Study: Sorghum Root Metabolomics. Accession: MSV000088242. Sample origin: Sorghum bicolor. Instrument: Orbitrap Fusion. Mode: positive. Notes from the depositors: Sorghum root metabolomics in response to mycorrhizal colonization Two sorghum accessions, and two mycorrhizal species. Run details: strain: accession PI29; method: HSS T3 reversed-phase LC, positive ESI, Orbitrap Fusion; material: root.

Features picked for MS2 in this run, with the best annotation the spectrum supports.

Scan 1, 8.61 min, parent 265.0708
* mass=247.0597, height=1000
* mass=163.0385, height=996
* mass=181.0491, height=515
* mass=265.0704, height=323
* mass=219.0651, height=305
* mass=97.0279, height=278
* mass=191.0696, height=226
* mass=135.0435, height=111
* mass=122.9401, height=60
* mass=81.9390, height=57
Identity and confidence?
The ion is C13H13O6+.
Fragment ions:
  97.0279 C5H5O2+ (C8H8O4 lost)
  135.0435 C8H7O2+ (C5H6O4 lost)
  163.0385 C9H7O3+ (C4H6O3 lost)
  181.0491 C9H9O4+ (C4H4O2 lost)
  191.0696 C11H11O3+ (C2H2O3 lost)
  219.0651 C12H11O4+ (CH2O2 lost)
  247.0597 C13H11O5+ (H2O lost)
  265.0704 C13H13O6+ precursor

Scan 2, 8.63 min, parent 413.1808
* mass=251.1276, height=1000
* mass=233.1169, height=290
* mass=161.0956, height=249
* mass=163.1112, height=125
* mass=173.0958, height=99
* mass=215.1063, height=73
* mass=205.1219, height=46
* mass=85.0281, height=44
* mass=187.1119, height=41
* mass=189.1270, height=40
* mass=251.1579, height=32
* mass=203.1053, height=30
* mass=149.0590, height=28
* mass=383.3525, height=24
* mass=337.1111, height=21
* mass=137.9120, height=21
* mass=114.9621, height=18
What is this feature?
Ion C20H29O9+, likely [M+H]+ of C20H28O9; structure open.
Fragment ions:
  85.0281 C4H5O2+
  161.0956 C11H13O+
  163.1112 C11H15O+
  173.0958 C12H13O+
  187.1119 C13H15O+
  189.1270 C13H17O+
  205.1219 C13H17O2+
  215.1063 C14H15O2+ (C6H14O7 lost)
  233.1169 C14H17O3+ (C6H12O6 lost)
  251.1276 C14H19O4+ (C6H10O5 lost)

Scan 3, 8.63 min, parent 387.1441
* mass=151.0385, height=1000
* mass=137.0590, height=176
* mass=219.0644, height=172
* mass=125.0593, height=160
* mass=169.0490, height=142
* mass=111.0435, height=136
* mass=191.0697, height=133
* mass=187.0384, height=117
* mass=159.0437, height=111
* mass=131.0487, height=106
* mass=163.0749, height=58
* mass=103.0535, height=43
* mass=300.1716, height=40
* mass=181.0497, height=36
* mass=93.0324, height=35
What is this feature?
Ion C21H23O7+, likely [M+H]+ of C21H22O7; structure open.
Fragment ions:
  103.0535 C8H7+
  111.0435 C6H7O2+
  125.0593 C7H9O2+
  131.0487 C9H7O+
  137.0590 C8H9O2+
  151.0385 C8H7O3+
  159.0437 C10H7O2+
  163.0749 C10H11O2+
  169.0490 C8H9O4+
  187.0384 C11H7O3+
  191.0697 C11H11O3+ (C10H12O4 lost)
  219.0644 C12H11O4+ (C9H12O3 lost)

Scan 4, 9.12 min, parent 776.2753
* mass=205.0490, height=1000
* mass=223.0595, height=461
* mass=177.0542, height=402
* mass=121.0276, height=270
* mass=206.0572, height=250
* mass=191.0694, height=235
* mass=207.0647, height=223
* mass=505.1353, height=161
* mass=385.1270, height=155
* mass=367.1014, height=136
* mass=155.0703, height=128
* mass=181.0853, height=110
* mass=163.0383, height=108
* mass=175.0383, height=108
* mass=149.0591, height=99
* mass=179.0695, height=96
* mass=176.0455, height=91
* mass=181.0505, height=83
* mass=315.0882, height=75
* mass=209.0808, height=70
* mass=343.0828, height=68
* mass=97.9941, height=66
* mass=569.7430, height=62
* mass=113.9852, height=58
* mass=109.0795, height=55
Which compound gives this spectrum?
Ion C37H46NO17+, likely [M+NH4]+ of C37H42O17; structure open.
Fragment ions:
  121.0276 C7H5O2+
  149.0591 C9H9O2+
  155.0703 C8H11O3+
  163.0383 C9H7O3+
  175.0383 C10H7O3+
  177.0542 C10H9O3+
  179.0695 C10H11O3+
  181.0853 C10H13O3+
  191.0694 C11H11O3+
  205.0490 C11H9O4+
  206.0572 C11H10O4+•
  207.0647 C11H11O4+
  209.0808 C11H13O4+
  223.0595 C11H11O5+
  367.1014 C17H19O9+
  385.1270 C21H21O7+
  505.1353 C27H23NO9+•

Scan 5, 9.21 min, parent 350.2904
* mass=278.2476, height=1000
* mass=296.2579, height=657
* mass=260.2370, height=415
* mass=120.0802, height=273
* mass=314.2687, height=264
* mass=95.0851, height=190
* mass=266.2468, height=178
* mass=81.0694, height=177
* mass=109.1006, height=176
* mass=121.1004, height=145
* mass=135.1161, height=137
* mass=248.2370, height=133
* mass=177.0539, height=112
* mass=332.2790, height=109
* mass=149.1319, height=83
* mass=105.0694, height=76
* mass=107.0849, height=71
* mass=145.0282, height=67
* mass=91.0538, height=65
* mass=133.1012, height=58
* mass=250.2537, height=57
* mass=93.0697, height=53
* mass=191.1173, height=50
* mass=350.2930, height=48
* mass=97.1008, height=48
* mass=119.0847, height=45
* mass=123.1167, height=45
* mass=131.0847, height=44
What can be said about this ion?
The ion is C18H40NO5+.
Fragment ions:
  81.0694 C6H9+
  91.0538 C7H7+
  93.0697 C7H9+
  95.0851 C7H11+
  97.1008 C7H13+
  105.0694 C8H9+
  107.0849 C8H11+
  109.1006 C8H13+
  119.0847 C9H11+
  120.0802 C8H10N+
  121.1004 C9H13+
  123.1167 C9H15+
  131.0847 C10H11+
  133.1012 C10H13+
  135.1161 C10H15+
  149.1319 C11H17+
  248.2370 C17H30N+ (CH10O5 lost)
  260.2370 C18H30N+ (H10O5 lost)
  266.2468 C17H32NO+ (CH8O4 lost)
  278.2476 C18H32NO+ (H8O4 lost)
  296.2579 C18H34NO2+ (3 H2O lost)
  314.2687 C18H36NO3+ (2 H2O lost)
  332.2790 C18H38NO4+ (H2O lost)
  350.2930 C18H40NO5+ precursor

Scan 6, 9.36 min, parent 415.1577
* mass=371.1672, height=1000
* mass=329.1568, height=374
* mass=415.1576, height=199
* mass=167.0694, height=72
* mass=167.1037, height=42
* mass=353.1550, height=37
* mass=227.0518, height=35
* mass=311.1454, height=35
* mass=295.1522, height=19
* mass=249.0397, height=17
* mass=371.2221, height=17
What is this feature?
Ion C17H28NaO10+, likely [M+Na]+ of C17H28O10; structure open.
Fragment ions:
  167.0694 C9H11O3+
  167.1037 C8H16NaO2+
  329.1568 C14H26NaO7+ (C3H2O3 lost)
  371.1672 C16H28NaO8+ (CO2 lost)
  415.1576 C17H28NaO10+ precursor

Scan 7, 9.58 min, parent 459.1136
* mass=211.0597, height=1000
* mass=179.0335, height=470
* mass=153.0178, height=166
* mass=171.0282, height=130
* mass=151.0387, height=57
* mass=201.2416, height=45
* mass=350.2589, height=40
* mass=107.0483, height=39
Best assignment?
Precursor ion composition C19H23O13+; no structure assigned.
Fragment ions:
  151.0387 C8H7O3+
  153.0178 C7H5O4+
  171.0282 C7H7O5+
  179.0335 C9H7O4+
  211.0597 C10H11O5+

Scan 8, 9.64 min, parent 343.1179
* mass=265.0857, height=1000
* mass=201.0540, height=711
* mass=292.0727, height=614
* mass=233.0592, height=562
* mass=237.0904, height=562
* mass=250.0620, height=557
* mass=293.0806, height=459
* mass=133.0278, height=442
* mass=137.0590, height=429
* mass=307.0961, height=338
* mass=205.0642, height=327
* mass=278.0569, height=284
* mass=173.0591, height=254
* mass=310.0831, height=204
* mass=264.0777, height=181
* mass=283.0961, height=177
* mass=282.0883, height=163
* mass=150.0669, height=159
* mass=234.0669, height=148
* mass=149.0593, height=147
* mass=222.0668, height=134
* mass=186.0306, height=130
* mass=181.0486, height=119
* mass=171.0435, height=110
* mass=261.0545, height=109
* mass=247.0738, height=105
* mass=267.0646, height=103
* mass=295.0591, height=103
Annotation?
Ion C19H19O6+, likely [M+H]+ of C19H18O6; structure open.
Fragment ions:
  133.0278 C8H5O2+
  137.0590 C8H9O2+
  149.0593 C9H9O2+ (C10H10O4 lost)
  150.0669 C9H10O2+•
  171.0435 C11H7O2+ (C8H12O4 lost)
  173.0591 C11H9O2+ (C8H10O4 lost)
  181.0486 C9H9O4+ (C10H10O2 lost)
  186.0306 C11H6O3+•
  201.0540 C12H9O3+ (C7H10O3 lost)
  205.0642 C15H9O+ (C4H10O5 lost)
  222.0668 C15H10O2+•
  233.0592 C16H9O2+ (C3H10O4 lost)
  234.0669 C16H10O2+•
  237.0904 C16H13O2+ (C3H6O4 lost)
  247.0738 C17H11O2+ (C2H8O4 lost)
  250.0620 C16H10O3+•
  261.0545 C17H9O3+ (C2H10O3 lost)
  264.0777 C17H12O3+•
  265.0857 C17H13O3+ (C2H6O3 lost)
  267.0646 C16H11O4+ (C3H8O2 lost)
  278.0569 C17H10O4+•
  282.0883 C17H14O4+•
  283.0961 C17H15O4+ (C2H4O2 lost)
  292.0727 C18H12O4+•
  293.0806 C18H13O4+ (CH6O2 lost)
  295.0591 C17H11O5+ (C2H8O lost)
  307.0961 C19H15O4+ (2 H2O lost)
  310.0831 C18H14O5+•
Candidates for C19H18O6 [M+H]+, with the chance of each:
  14% Decarboxylated 8,5'-diferulic acid, COc1cc(C=Cc2cc(C=CC(=O)O)cc(OC)c2O)ccc1O
  8% COc1cc(C=Cc2cc(O)c(OC)cc2C=CC(=O)O)ccc1O
  78% none of these

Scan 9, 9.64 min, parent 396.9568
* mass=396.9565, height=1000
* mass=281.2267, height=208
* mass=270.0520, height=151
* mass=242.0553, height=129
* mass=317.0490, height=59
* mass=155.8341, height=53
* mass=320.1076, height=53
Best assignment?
Unknown.

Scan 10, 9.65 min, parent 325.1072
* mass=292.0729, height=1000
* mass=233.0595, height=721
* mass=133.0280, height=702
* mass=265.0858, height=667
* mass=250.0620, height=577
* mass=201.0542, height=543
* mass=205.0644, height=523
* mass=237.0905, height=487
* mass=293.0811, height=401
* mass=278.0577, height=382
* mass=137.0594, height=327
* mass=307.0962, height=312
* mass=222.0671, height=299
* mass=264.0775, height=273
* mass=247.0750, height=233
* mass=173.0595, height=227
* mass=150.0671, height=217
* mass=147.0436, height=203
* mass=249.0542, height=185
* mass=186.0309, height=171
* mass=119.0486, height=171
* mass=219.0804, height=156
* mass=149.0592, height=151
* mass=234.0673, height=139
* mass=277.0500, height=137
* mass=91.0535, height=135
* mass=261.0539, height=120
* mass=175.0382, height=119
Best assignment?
The ion is C19H17O5+.
Fragment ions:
  91.0535 C7H7+
  119.0486 C8H7O+
  133.0280 C8H5O2+ (C11H12O3 lost)
  137.0594 C8H9O2+ (C11H8O3 lost)
  147.0436 C9H7O2+ (C10H10O3 lost)
  149.0592 C9H9O2+ (C10H8O3 lost)
  150.0671 C9H10O2+•
  173.0595 C11H9O2+ (C8H8O3 lost)
  175.0382 C10H7O3+ (C9H10O2 lost)
  186.0309 C11H6O3+•
  201.0542 C12H9O3+ (C7H8O2 lost)
  205.0644 C15H9O+ (C4H8O4 lost)
  219.0804 C16H11O+ (C3H6O4 lost)
  222.0671 C15H10O2+•
  233.0595 C16H9O2+ (C3H8O3 lost)
  234.0673 C16H10O2+•
  237.0905 C16H13O2+ (C3H4O3 lost)
  247.0750 C17H11O2+ (C2H6O3 lost)
  249.0542 C16H9O3+ (C3H8O2 lost)
  250.0620 C16H10O3+•
  261.0539 C17H9O3+ (C2H8O2 lost)
  264.0775 C17H12O3+•
  265.0858 C17H13O3+ (C2H4O2 lost)
  292.0729 C18H12O4+•
  307.0962 C19H15O4+ (H2O lost)
Candidates, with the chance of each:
  10% COc1cc(-c2cc3cc(C=CC=O)cc(OC)c3o2)ccc1O as [M+H]+
  5% Decarboxylated 8,5'-diferulic acid, COc1cc(C=Cc2cc(C=CC(=O)O)cc(OC)c2O)ccc1O as [M+H-H2O]+
  85% none of these

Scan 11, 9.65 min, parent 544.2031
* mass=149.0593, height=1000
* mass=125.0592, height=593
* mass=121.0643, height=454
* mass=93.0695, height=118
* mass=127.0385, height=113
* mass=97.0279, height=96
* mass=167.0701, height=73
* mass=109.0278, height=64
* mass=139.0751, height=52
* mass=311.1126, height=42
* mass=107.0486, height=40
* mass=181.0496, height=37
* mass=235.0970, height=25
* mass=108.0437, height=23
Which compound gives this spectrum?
Ion C24H34NO13+, likely [M+NH4]+ of C24H30O13; structure open.
Fragment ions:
  93.0695 C7H9+
  97.0279 C5H5O2+
  109.0278 C6H5O2+
  121.0643 C8H9O+
  125.0592 C7H9O2+
  127.0385 C6H7O3+
  139.0751 C8H11O2+
  149.0593 C9H9O2+
  167.0701 C9H11O3+

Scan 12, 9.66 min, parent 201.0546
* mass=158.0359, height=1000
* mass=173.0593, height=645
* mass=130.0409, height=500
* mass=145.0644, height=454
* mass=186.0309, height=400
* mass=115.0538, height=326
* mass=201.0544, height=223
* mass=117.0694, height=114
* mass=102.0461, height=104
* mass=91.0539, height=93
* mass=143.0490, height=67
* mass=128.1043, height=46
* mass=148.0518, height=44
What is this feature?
The ion is C12H9O3+.
Fragment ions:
  102.0461 C8H6+•
  115.0538 C9H7+ (C3H2O3 lost)
  117.0694 C9H9+ (C3O3 lost)
  130.0409 C9H6O+•
  143.0490 C10H7O+ (C2H2O2 lost)
  145.0644 C10H9O+ (C2O2 lost)
  158.0359 C10H6O2+•
  173.0593 C11H9O2+ (CO lost)
  186.0309 C11H6O3+•
  201.0544 C12H9O3+ precursor

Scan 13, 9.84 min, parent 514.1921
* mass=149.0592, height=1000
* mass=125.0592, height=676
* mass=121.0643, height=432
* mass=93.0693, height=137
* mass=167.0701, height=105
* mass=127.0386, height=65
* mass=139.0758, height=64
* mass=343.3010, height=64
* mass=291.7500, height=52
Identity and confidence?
Ion C23H32NO12+, likely [M+NH4]+ of C23H28O12; structure open.
Fragment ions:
  93.0693 C7H9+
  121.0643 C8H9O+
  125.0592 C7H9O2+
  127.0386 C6H7O3+
  139.0758 C8H11O2+
  149.0592 C9H9O2+
  167.0701 C9H11O3+
Candidates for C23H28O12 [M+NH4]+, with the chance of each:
  5% 10-O-Vanilloylaucubin, COc1cc(C(=O)OCC2=CC(O)C3C=COC(OC4OC(CO)C(O)C(O)C4O)C23)ccc1O
  5% COc1cc(C(=O)OCC2OC(OC3OC=CC4(O)CC5OC5(C)C34)C(O)C(O)C2O)ccc1O
  90% none of these

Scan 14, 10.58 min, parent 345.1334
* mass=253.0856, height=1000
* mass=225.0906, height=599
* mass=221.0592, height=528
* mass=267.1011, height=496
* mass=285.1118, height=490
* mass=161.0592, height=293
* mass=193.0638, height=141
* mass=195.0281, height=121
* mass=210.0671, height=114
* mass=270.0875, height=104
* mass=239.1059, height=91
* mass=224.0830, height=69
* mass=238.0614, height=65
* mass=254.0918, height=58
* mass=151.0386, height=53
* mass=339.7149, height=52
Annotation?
The ion is C19H21O6+.
Fragment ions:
  151.0386 C8H7O3+ (C11H14O3 lost)
  161.0592 C10H9O2+ (C9H12O4 lost)
  193.0638 C14H9O+ (C5H12O5 lost)
  195.0281 C9H7O5+ (C10H14O lost)
  210.0671 C14H10O2+•
  225.0906 C15H13O2+ (C4H8O4 lost)
  239.1059 C16H15O2+ (C3H6O4 lost)
  253.0856 C16H13O3+ (C3H8O3 lost)
  267.1011 C17H15O3+ (C2H6O3 lost)
  270.0875 C16H14O4+•
  285.1118 C17H17O4+ (C2H4O2 lost)

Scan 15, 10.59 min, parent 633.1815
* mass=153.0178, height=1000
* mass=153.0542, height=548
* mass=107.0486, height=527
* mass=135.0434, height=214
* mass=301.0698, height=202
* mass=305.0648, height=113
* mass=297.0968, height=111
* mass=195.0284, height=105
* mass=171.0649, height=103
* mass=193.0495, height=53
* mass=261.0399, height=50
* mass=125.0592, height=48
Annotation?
The ion is C30H33O15+.
Fragment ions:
  107.0486 C7H7O+
  125.0592 C7H9O2+
  135.0434 C8H7O2+
  153.0178 C7H5O4+
  153.0542 C8H9O3+
  171.0649 C8H11O4+
  193.0495 C10H9O4+
  195.0284 C9H7O5+
  301.0698 C16H13O6+
  305.0648 C15H13O7+

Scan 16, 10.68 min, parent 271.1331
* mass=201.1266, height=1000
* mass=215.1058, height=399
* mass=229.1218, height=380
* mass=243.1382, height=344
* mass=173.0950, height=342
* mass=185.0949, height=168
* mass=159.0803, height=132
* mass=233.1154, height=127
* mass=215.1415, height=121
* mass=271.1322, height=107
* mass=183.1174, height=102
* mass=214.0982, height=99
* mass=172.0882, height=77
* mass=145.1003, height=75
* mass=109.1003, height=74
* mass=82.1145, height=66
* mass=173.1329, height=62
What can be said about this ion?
The ion is C17H19O3+.
Fragment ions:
  109.1003 C8H13+ (C9H6O3 lost)
  145.1003 C11H13+ (C6H6O3 lost)
  159.0803 C11H11O+ (C6H8O2 lost)
  173.0950 C12H13O+ (C5H6O2 lost)
  185.0949 C13H13O+ (C4H6O2 lost)
  201.1266 C14H17O+ (C3H2O2 lost)
  215.1058 C14H15O2+ (C3H4O lost)
  215.1415 C15H19O+ (C2O2 lost)
  229.1218 C15H17O2+ (C2H2O lost)
  233.1154 C14H17O3+ (C3H2 lost)
  271.1322 C17H19O3+ precursor

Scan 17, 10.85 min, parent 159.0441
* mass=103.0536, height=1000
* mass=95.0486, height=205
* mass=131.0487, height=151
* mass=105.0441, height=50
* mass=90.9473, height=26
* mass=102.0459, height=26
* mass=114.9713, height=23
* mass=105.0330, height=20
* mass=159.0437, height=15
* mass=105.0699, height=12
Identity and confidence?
The ion is C10H7O2+.
Fragment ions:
  103.0536 C8H7+ (C2O2 lost)
  131.0487 C9H7O+ (CO lost)
  159.0437 C10H7O2+ precursor

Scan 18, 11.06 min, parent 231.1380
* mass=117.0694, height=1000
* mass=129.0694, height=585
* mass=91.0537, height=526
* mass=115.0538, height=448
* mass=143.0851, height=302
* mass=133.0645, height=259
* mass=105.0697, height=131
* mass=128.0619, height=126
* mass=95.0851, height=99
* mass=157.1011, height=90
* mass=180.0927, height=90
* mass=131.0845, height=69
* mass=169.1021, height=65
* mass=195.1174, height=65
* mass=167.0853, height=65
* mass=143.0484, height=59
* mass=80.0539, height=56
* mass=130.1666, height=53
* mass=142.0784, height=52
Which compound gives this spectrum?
The ion is C15H19O2+.
Fragment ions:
  91.0537 C7H7+ (C8H12O2 lost)
  95.0851 C7H11+ (C8H8O2 lost)
  105.0697 C8H9+ (C7H10O2 lost)
  115.0538 C9H7+ (C6H12O2 lost)
  117.0694 C9H9+ (C6H10O2 lost)
  128.0619 C10H8+•
  129.0694 C10H9+ (C5H10O2 lost)
  131.0845 C10H11+ (C5H8O2 lost)
  133.0645 C9H9O+ (C6H10O lost)
  143.0484 C10H7O+ (C5H12O lost)
  143.0851 C11H11+ (C4H8O2 lost)
  157.1011 C12H13+ (C3H6O2 lost)
  167.0853 C13H11+ (C2H8O2 lost)

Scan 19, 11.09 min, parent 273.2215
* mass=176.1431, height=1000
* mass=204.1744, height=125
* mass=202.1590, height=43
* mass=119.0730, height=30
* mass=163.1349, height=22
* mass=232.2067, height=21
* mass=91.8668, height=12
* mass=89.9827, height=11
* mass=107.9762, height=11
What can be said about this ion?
Unknown.

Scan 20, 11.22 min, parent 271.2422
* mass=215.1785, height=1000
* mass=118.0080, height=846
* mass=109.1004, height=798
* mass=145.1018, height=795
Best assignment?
The ion is C20H31+.
Fragment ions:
  109.1004 C8H13+ (C12H18 lost)
  215.1785 C16H23+ (C4H8 lost)

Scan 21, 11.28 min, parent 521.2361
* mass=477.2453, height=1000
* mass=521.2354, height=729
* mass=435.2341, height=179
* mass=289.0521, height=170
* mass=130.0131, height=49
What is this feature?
Ion C25H38NaO10+, likely [M+Na]+ of C25H38O10; structure open.
Fragment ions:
  289.0521 C9H14NaO9+
  435.2341 C22H36NaO7+ (C3H2O3 lost)
  477.2453 C24H38NaO8+ (CO2 lost)
  521.2354 C25H38NaO10+ precursor

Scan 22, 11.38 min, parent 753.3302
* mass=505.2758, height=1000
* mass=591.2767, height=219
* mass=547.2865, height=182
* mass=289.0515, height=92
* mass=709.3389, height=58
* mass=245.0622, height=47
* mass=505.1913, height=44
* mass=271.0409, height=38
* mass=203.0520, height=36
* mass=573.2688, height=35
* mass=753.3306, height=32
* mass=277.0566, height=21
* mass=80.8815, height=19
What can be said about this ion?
Ion C35H54NaO16+, likely [M+Na]+ of C35H54O16; structure open.
Fragment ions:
  245.0622 C8H14NaO7+
  289.0515 C9H14NaO9+
  505.2758 C26H42NaO8+
  709.3389 C34H54NaO14+ (CO2 lost)
  753.3306 C35H54NaO16+ precursor
